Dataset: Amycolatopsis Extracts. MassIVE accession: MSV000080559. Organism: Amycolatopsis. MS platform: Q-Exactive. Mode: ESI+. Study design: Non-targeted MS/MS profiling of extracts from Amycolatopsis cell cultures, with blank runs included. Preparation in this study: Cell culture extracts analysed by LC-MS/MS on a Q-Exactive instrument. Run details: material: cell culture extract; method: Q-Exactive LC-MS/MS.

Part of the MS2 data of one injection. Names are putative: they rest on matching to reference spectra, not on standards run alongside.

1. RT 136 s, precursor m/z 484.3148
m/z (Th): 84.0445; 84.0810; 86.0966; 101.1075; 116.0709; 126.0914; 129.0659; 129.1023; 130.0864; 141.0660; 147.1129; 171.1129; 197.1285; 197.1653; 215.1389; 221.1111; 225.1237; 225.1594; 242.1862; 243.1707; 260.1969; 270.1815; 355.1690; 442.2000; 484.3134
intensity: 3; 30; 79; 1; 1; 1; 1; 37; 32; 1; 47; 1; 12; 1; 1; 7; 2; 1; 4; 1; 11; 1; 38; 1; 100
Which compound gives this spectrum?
C23H42N5O6+; most likely C23H41N5O6 as [M+H]+. No structure assigned. Estimated probability 0.92.
Peaks: m/z 84.0810 C5H10N+ | m/z 86.0966 C5H12N+ | m/z 129.1023 C6H13N2O+ | m/z 130.0864 C6H12NO2+ | m/z 147.1129 C6H15N2O2+ | m/z 197.1285 C10H17N2O2+ | m/z 242.1862 C12H24N3O2+ | m/z 260.1969 C12H26N3O3+ | m/z 484.3134 precursor
Chance of each structure for C23H41N5O6 [M+H]+: CCC(C)C(NC(=O)C1CCC(=O)N1)C(=O)NC(CC(C)C)C(=O)NC(CCCCN)C(=O)O (in silico) (0.05) | CC(C)CC(NC(=O)C(CC(C)C)NC(=O)C1CCC(=O)N1)C(=O)NC(CCCCN)C(=O)O (in silico) (0.05) | none of these (0.90)

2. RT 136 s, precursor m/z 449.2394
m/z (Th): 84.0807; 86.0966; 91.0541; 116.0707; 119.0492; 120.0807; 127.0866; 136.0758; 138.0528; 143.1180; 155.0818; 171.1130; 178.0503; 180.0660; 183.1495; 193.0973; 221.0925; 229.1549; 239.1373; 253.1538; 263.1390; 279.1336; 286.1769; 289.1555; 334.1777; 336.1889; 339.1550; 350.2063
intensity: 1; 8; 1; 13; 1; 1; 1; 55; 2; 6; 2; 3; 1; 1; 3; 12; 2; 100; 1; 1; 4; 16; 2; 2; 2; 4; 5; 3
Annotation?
C22H33N4O6+; most likely C22H32N4O6 as [M+H]+. No structure assigned. Likely class: Polypeptides. Estimated probability 0.98.
Peaks: m/z 86.0966 C5H12N+ | m/z 116.0707 C5H10NO2+ | m/z 136.0758 C8H10NO+ | m/z 143.1180 C7H15N2O+ | m/z 193.0973 C10H13N2O2+ | m/z 229.1549 C11H21N2O3+ | m/z 279.1336 C14H19N2O4+ | m/z 339.1550 C16H23N2O6+

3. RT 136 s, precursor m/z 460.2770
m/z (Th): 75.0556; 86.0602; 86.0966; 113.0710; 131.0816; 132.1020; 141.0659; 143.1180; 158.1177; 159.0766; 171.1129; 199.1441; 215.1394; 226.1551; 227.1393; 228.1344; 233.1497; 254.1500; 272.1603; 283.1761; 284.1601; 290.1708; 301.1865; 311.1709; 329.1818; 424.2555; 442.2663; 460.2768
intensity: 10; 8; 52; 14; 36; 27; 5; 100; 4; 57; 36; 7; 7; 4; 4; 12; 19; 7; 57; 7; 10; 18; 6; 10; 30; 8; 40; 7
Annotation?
C20H38N5O7+; most likely C20H37N5O7 as [M+H]+. No structure assigned. Estimated probability 0.99.
Peaks: m/z 75.0556 C2H7N2O+ | m/z 86.0602 C4H8NO+ | m/z 86.0966 C5H12N+ | m/z 113.0710 C5H9N2O+ | m/z 131.0816 C5H11N2O2+ | m/z 132.1020 C6H14NO2+ | m/z 141.0659 C6H9N2O2+ | m/z 143.1180 C7H15N2O+ | m/z 158.1177 C8H16NO2+ | m/z 159.0766 C6H11N2O3+ | m/z 171.1129 C8H15N2O2+ | m/z 199.1441 C10H19N2O2+ | m/z 215.1394 C10H19N2O3+ | m/z 226.1551 C11H20N3O2+ | m/z 227.1393 C11H19N2O3+ | m/z 228.1344 C10H18N3O3+ | m/z 233.1497 C10H21N2O4+ | m/z 254.1500 C12H20N3O3+ | m/z 272.1603 C12H22N3O4+ | m/z 284.1601 C13H22N3O4+ | m/z 290.1708 C12H24N3O5+ | m/z 301.1865 C13H25N4O4+ | m/z 311.1709 C14H23N4O4+ | m/z 329.1818 C14H25N4O5+ | m/z 424.2555 C20H34N5O5+ (2 H2O lost) | m/z 442.2663 C20H36N5O6+ (H2O lost) | m/z 460.2768 precursor

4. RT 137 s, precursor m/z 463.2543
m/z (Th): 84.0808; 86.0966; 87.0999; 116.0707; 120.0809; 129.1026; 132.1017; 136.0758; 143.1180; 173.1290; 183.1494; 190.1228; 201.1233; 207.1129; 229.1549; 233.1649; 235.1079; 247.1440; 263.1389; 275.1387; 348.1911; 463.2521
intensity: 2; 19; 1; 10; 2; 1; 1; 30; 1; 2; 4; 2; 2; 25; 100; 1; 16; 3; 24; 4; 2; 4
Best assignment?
C23H35N4O6+; most likely C23H34N4O6 as [M+H]+. No structure assigned. Estimated probability 0.97.
Peaks: m/z 86.0966 C5H12N+ | m/z 116.0707 C5H10NO2+ | m/z 136.0758 C8H10NO+ | m/z 207.1129 C11H15N2O2+ | m/z 229.1549 C11H21N2O3+ | m/z 235.1079 C12H15N2O3+ | m/z 263.1389 C14H19N2O3+ | m/z 275.1387 C15H19N2O3+ | m/z 463.2521 precursor

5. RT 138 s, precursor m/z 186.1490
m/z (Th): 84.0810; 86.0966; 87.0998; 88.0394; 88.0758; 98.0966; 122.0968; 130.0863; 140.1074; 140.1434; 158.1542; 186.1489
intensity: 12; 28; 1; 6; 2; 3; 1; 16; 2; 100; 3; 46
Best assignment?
C10H20NO2+; most likely C10H19NO2 as [M+H]+. No structure assigned. Estimated probability 0.92.
Peaks: m/z 84.0810 C5H10N+ | m/z 86.0966 C5H12N+ | m/z 88.0394 C3H6NO2+ (C7H14 lost) | m/z 130.0863 C6H12NO2+ (C4H8 lost) | m/z 140.1434 C9H18N+ (CH2O2 lost) | m/z 186.1489 precursor

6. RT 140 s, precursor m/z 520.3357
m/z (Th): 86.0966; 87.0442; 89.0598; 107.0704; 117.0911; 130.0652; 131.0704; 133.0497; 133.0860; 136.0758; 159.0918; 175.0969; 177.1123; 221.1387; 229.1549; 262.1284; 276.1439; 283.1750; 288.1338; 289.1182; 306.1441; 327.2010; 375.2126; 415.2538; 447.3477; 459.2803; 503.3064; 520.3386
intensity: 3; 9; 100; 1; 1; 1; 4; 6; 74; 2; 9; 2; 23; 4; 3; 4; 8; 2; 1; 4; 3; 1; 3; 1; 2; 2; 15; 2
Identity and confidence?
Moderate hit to undecaethylene glycol, C(COCCOCCOCCOCCOCCOCCOCCOCCOCCO)OCCO; C22H46O12 as [M+NH4]+. The formula is firmer than the structure.
Peaks: m/z 87.0442 C4H7O2+ | m/z 89.0598 C4H9O2+ | m/z 131.0704 C6H11O3+ | m/z 133.0860 C6H13O3+ | m/z 175.0969 C8H15O4+ | m/z 177.1123 C8H17O4+ | m/z 221.1387 C10H21O5+ | m/z 503.3064 C22H47O12+ (NH3 lost) | m/z 520.3386 precursor

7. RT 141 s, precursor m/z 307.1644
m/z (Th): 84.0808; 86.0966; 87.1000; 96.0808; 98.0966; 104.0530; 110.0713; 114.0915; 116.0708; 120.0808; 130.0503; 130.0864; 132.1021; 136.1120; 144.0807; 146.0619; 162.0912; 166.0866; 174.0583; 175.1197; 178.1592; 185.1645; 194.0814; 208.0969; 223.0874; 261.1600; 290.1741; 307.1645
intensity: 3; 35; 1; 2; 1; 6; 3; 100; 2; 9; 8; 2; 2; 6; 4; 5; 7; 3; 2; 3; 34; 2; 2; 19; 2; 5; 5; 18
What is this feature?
C16H23N2O4+; most likely C16H22N2O4 as [M+H]+. No structure assigned. Likely class: Carboxylic acids and derivatives. Estimated probability 0.94.
Peaks: m/z 86.0966 C5H12N+ | m/z 114.0915 C6H12NO+ | m/z 120.0808 C8H10N+ | m/z 130.0503 C5H8NO3+ | m/z 136.1120 C9H14N+ | m/z 144.0807 C10H10N+ | m/z 162.0912 C10H12NO+ | m/z 178.1592 C12H20N+ | m/z 208.0969 C11H14NO3+ (C5H9NO lost) | m/z 261.1600 C15H21N2O2+ (CH2O2 lost) | m/z 307.1645 precursor
Chance of each structure for C16H22N2O4 [M+H]+: Acetyl-valyl-phenylalanine, CC(=O)NC(C(=O)NC(Cc1ccccc1)C(=O)O)C(C)C (0.06) | acetyl-phenylalanylvaline, CC(=O)NC(Cc1ccccc1)C(=O)NC(C(=O)O)C(C)C (0.06) | none of these (0.88)

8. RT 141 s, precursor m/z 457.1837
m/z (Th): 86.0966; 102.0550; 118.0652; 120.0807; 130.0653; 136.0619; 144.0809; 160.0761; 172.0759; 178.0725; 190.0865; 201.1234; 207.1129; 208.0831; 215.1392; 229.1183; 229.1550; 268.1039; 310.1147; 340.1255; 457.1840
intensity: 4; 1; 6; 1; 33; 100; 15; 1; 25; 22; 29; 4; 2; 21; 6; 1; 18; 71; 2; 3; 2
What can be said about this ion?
C21H25N6O6+; most likely C21H24N6O6 as [M+H]+. No structure assigned. Estimated probability 0.96.
Peaks: m/z 118.0652 C8H8N+ | m/z 130.0653 C9H8N+ | m/z 136.0619 C5H6N5+ | m/z 144.0809 C10H10N+ | m/z 172.0759 C11H10NO+ | m/z 178.0725 C7H8N5O+ | m/z 190.0865 C11H12NO2+ | m/z 208.0831 C8H10N5O2+ | m/z 215.1392 C10H19N2O3+ | m/z 268.1039 C10H14N5O4+ | m/z 457.1840 precursor
Chance of each structure for C21H24N6O6 [M+H]+: OCC(O)C(Nc1ncnc2c1ncn2C1OC(CO)C(O)C1O)c1c[nH]c2ccccc12 (in silico) (0.13) | none of these (0.87)

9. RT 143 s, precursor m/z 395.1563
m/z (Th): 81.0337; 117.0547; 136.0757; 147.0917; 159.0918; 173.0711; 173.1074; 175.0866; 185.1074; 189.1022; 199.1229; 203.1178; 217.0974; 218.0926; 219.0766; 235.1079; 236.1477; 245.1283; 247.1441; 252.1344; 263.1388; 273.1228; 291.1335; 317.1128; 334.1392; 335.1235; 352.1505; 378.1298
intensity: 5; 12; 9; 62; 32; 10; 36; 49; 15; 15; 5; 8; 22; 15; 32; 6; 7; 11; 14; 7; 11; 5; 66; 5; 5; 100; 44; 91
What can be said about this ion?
The ion is C17H23N4O7+. Estimated probability 0.93.
Peaks: m/z 81.0337 C5H5O+ | m/z 117.0547 C5H9O3+ | m/z 136.0757 C8H10NO+ | m/z 147.0917 C9H11N2+ | m/z 159.0918 C10H11N2+ | m/z 173.0711 C10H9N2O+ | m/z 173.1074 C11H13N2+ | m/z 175.0866 C10H11N2O+ | m/z 185.1074 C12H13N2+ | m/z 189.1022 C11H13N2O+ | m/z 199.1229 C13H15N2+ | m/z 203.1178 C12H15N2O+ | m/z 217.0974 C12H13N2O2+ | m/z 218.0926 C11H12N3O2+ | m/z 219.0766 C11H11N2O3+ | m/z 235.1079 C12H15N2O3+ | m/z 245.1283 C14H17N2O2+ | m/z 247.1441 C14H19N2O2+ | m/z 252.1344 C12H18N3O3+ | m/z 263.1388 C14H19N2O3+ | m/z 273.1228 C15H17N2O3+ | m/z 291.1335 C15H19N2O4+ | m/z 317.1128 C16H17N2O5+ (CH6N2O2 lost) | m/z 334.1392 C16H20N3O5+ (CH3NO2 lost) | m/z 335.1235 C16H19N2O6+ (CH4N2O lost) | m/z 352.1505 C16H22N3O6+ (HNCO lost) | m/z 378.1298 C17H20N3O7+ (NH3 lost)

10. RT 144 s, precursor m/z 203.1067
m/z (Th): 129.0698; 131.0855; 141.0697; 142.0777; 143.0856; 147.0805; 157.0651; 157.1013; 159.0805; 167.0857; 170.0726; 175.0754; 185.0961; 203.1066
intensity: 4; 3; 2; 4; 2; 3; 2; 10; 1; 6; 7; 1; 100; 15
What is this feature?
The ion is C13H15O2+. Estimated probability 1.00.
Peaks: m/z 129.0698 C10H9+ (C3H6O2 lost) | m/z 157.1013 C12H13+ (CH2O2 lost) | m/z 167.0857 C13H11+ (2 H2O lost) | m/z 185.0961 C13H13O+ (H2O lost) | m/z 203.1066 precursor

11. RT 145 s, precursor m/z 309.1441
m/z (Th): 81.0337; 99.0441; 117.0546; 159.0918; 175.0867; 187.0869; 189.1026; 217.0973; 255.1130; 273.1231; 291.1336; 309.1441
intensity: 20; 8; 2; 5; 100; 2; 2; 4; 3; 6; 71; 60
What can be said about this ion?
C15H21N2O5+; most likely C15H20N2O5 as [M+H]+. No structure assigned. Estimated probability 0.99.
Peaks: m/z 81.0337 C5H5O+ | m/z 99.0441 C5H7O2+ | m/z 159.0918 C10H11N2+ | m/z 175.0867 C10H11N2O+ | m/z 217.0973 C12H13N2O2+ (C3H8O3 lost) | m/z 273.1231 C15H17N2O3+ (2 H2O lost) | m/z 291.1336 C15H19N2O4+ (H2O lost) | m/z 309.1441 precursor
Chance of each structure for C15H20N2O5 [M+H]+: Cc1cc2ncc(=O)n(CC(O)C(O)C(O)CO)c2cc1C (0.44) | none of these (0.56)

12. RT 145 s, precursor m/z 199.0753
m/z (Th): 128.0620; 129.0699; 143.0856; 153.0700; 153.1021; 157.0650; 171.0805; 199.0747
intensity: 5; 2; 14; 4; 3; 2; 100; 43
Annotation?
The ion is C13H11O2+. Estimated probability 1.00.
Peaks: m/z 143.0856 C11H11+ (C2O2 lost) | m/z 153.0700 C12H9+ (CH2O2 lost) | m/z 171.0805 C12H11O+ (CO lost) | m/z 199.0747 precursor

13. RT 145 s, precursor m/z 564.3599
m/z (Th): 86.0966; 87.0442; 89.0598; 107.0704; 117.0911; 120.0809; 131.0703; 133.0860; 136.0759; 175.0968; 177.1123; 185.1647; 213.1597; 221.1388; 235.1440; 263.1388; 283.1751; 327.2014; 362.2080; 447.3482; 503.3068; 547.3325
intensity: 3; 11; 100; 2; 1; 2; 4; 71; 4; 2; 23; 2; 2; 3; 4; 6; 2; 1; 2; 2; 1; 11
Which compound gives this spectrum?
[M+NH4]+ of C24H50O13. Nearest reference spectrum dodecaethylene glycol, OCCOCCOCCOCCOCCOCCOCCOCCOCCOCCOCCOCCO; the fit is partial, so an isomer is as likely.
Peaks: m/z 87.0442 C4H7O2+ | m/z 89.0598 C4H9O2+ | m/z 117.0911 C6H13O2+ | m/z 131.0703 C6H11O3+ | m/z 133.0860 C6H13O3+ | m/z 175.0968 C8H15O4+ | m/z 177.1123 C8H17O4+ | m/z 221.1388 C10H21O5+ | m/z 503.3068 C22H47O12+ (C2H7NO lost) | m/z 547.3325 C24H51O13+ (NH3 lost)

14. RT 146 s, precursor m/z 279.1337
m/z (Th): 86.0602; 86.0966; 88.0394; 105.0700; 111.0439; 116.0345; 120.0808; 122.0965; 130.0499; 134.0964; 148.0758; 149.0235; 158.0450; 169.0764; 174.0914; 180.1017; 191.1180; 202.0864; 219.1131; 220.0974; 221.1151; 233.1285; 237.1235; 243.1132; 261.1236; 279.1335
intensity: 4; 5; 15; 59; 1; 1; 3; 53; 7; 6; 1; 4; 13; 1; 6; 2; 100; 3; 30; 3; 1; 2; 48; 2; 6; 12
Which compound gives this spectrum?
C14H19N2O4+; most likely C14H18N2O4 as [M+H]+. No structure assigned. Estimated probability 0.98.
Peaks: m/z 86.0602 C4H8NO+ | m/z 86.0966 C5H12N+ | m/z 88.0394 C3H6NO2+ | m/z 105.0700 C8H9+ | m/z 122.0965 C8H12N+ | m/z 130.0499 C5H8NO3+ | m/z 134.0964 C9H12N+ | m/z 149.0235 C8H5O3+ | m/z 158.0450 C6H8NO4+ | m/z 174.0914 C11H12NO+ | m/z 191.1180 C11H15N2O+ (C3H4O3 lost) | m/z 219.1131 C12H15N2O2+ (C2H4O2 lost) | m/z 237.1235 C12H17N2O3+ (C2H2O lost) | m/z 261.1236 C14H17N2O3+ (H2O lost) | m/z 279.1335 precursor
Chance of each structure for C14H18N2O4 [M+H]+: CC(=O)NC(CC(=O)NCCc1ccccc1)C(=O)O (in silico) (0.08) | CC(=O)NC(CC(=O)O)C(=O)NCCc1ccccc1 (in silico) (0.05) | none of these (0.87)

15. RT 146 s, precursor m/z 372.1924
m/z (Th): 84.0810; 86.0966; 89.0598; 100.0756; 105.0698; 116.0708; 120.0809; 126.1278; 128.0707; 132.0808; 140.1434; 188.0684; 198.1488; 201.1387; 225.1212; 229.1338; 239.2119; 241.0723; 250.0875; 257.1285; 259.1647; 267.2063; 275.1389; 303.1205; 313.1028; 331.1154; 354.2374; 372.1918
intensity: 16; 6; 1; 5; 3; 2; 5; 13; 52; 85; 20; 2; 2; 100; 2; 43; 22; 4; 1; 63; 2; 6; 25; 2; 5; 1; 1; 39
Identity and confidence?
C20H26N3O4+; most likely C20H25N3O4 as [M+H]+. No structure assigned. Likely class: Carboxylic acids and derivatives. Estimated probability 0.94.
Peaks: m/z 84.0810 C5H10N+ | m/z 86.0966 C5H12N+ | m/z 100.0756 C5H10NO+ | m/z 120.0809 C8H10N+ | m/z 126.1278 C8H16N+ | m/z 128.0707 C6H10NO2+ | m/z 132.0808 C9H10N+ | m/z 140.1434 C9H18N+ | m/z 201.1387 C13H17N2+ | m/z 229.1338 C14H17N2O+ | m/z 257.1285 C15H17N2O2+ | m/z 275.1389 C15H19N2O3+ (C5H7NO lost) | m/z 372.1918 precursor

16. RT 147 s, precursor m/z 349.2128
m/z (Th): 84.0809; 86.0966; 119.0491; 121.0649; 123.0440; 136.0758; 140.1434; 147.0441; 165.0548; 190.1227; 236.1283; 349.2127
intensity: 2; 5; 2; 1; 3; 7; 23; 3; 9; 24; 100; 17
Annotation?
C19H29N2O4+; most likely C19H28N2O4 as [M+H]+. No structure assigned. Estimated probability 0.73.
Peaks: m/z 86.0966 C5H12N+ | m/z 136.0758 C8H10NO+ | m/z 140.1434 C9H18N+ | m/z 165.0548 C9H9O3+ | m/z 190.1227 C12H16NO+ | m/z 236.1283 C13H18NO3+ | m/z 349.2127 precursor

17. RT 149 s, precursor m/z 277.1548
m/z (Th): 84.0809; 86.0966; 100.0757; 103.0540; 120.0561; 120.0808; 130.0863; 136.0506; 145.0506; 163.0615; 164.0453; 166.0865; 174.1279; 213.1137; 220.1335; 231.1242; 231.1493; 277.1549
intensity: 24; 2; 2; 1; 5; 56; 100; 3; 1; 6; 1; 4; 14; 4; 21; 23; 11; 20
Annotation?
C15H21N2O3+; most likely C15H20N2O3 as [M+H]+. No structure assigned. Likely class: Carboxylic acids and derivatives. Estimated probability 0.71.
Peaks: m/z 84.0809 C5H10N+ | m/z 120.0808 C8H10N+ | m/z 130.0863 C6H12NO2+ | m/z 166.0865 C9H12NO2+ | m/z 174.1279 C12H16N+ | m/z 220.1335 C13H18NO2+ (C2H3NO lost) | m/z 231.1242 C14H17NO2+• | m/z 231.1493 C14H19N2O+ (CH2O2 lost) | m/z 277.1549 precursor
Chance of each structure for C15H20N2O3 [M+H]+: NC(Cc1ccccc1)C(=O)N1CCCCC1C(=O)O (0.06) | CC1(C(=O)O)CCCN1C(=O)C(N)Cc1ccccc1 (0.05) | CC(C(=O)O)N1C(=O)C(Cc2ccccc2)NC1(C)C (0.04) | none of these (0.85)

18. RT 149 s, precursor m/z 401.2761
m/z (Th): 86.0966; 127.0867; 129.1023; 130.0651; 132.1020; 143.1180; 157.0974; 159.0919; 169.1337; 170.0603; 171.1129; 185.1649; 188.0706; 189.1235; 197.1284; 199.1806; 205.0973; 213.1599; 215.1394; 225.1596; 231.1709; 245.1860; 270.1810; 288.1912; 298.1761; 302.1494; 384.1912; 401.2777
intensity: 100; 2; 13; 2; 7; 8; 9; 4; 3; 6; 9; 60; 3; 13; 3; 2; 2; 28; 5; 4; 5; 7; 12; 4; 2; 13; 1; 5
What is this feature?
C19H37N4O5+; most likely C19H36N4O5 as [M+H]+. No structure assigned. Estimated probability 0.98.
Peaks: m/z 86.0966 C5H12N+ | m/z 129.1023 C6H13N2O+ | m/z 132.1020 C6H14NO2+ | m/z 143.1180 C7H15N2O+ | m/z 157.0974 C7H13N2O2+ | m/z 170.0603 C11H8NO+ | m/z 171.1129 C8H15N2O2+ | m/z 185.1649 C10H21N2O+ | m/z 189.1235 C8H17N2O3+ | m/z 213.1599 C11H21N2O2+ | m/z 215.1394 C10H19N2O3+ | m/z 225.1596 C12H21N2O2+ | m/z 231.1709 C11H23N2O3+ | m/z 245.1860 C12H25N2O3+ | m/z 270.1810 C13H24N3O3+ | m/z 288.1912 C13H26N3O4+ | m/z 401.2777 precursor

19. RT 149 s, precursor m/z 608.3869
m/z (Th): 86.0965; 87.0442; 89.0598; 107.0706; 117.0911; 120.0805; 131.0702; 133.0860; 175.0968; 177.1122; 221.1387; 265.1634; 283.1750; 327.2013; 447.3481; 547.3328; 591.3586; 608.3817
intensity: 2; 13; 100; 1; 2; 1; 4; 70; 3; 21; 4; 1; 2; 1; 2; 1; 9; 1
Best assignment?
Tentative: HO-PEG13-OH (C26H54O14, [M+NH4]+), O(CCOCCOCCOCCOCCO)CCOCCOCCOCCOCCOCCOCCOCCO, or a close isomer.
Peaks: m/z 87.0442 C4H7O2+ | m/z 89.0598 C4H9O2+ | m/z 117.0911 C6H13O2+ | m/z 133.0860 C6H13O3+ | m/z 177.1122 C8H17O4+ | m/z 221.1387 C10H21O5+ | m/z 265.1634 C12H25O6+ | m/z 608.3817 precursor

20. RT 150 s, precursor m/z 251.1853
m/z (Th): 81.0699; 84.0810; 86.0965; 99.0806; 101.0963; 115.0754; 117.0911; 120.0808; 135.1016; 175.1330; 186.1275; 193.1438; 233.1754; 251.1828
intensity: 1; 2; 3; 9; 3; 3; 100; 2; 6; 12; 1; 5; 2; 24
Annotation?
The ion is C12H27O5+. Likely class: Organooxygen compounds. Estimated probability 1.00.
Peaks: m/z 99.0806 C6H11O+ | m/z 117.0911 C6H13O2+ | m/z 135.1016 C6H15O3+ | m/z 175.1330 C9H19O3+ (C3H8O2 lost) | m/z 193.1438 C9H21O4+ (C3H6O lost) | m/z 251.1828 precursor

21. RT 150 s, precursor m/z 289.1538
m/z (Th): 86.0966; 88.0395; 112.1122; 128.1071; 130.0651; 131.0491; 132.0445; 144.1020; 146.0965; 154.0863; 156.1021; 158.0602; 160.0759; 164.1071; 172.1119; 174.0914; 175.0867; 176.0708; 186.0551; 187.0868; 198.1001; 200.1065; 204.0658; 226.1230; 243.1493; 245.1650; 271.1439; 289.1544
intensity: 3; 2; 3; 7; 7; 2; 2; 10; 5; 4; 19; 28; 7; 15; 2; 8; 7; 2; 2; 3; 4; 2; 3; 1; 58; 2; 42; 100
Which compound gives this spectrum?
C16H21N2O3+; most likely C16H20N2O3 as [M+H]+. No structure assigned. Estimated probability 0.92.
Peaks: m/z 86.0966 C5H12N+ | m/z 112.1122 C7H14N+ | m/z 128.1071 C7H14NO+ | m/z 130.0651 C9H8N+ | m/z 144.1020 C7H14NO2+ | m/z 146.0965 C10H12N+ | m/z 154.0863 C8H12NO2+ | m/z 156.1021 C8H14NO2+ | m/z 158.0602 C10H8NO+ | m/z 160.0759 C10H10NO+ | m/z 164.1071 C10H14NO+ | m/z 174.0914 C11H12NO+ | m/z 175.0867 C10H11N2O+ | m/z 187.0868 C11H11N2O+ | m/z 204.0658 C11H10NO3+ (C5H11N lost) | m/z 243.1493 C15H19N2O+ (CH2O2 lost) | m/z 271.1439 C16H19N2O2+ (H2O lost) | m/z 289.1544 precursor

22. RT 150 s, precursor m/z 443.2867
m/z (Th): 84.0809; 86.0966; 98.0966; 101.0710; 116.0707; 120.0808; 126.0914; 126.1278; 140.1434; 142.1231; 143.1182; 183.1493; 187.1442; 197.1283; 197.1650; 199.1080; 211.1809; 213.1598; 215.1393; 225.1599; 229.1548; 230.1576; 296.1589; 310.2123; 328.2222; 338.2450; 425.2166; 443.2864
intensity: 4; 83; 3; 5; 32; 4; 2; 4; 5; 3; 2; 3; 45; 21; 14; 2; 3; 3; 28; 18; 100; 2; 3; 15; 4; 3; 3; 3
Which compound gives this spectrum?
C21H39N4O6+; most likely C21H38N4O6 as [M+H]+. No structure assigned. Estimated probability 0.95.
Peaks: m/z 86.0966 C5H12N+ | m/z 101.0710 C4H9N2O+ | m/z 116.0707 C5H10NO2+ | m/z 120.0808 C8H10N+ | m/z 140.1434 C9H18N+ | m/z 187.1442 C9H19N2O2+ | m/z 197.1283 C10H17N2O2+ | m/z 197.1650 C11H21N2O+ | m/z 215.1393 C10H19N2O3+ | m/z 225.1599 C12H21N2O2+ | m/z 229.1548 C11H21N2O3+ | m/z 310.2123 C16H28N3O3+ | m/z 328.2222 C16H30N3O4+ | m/z 443.2864 precursor
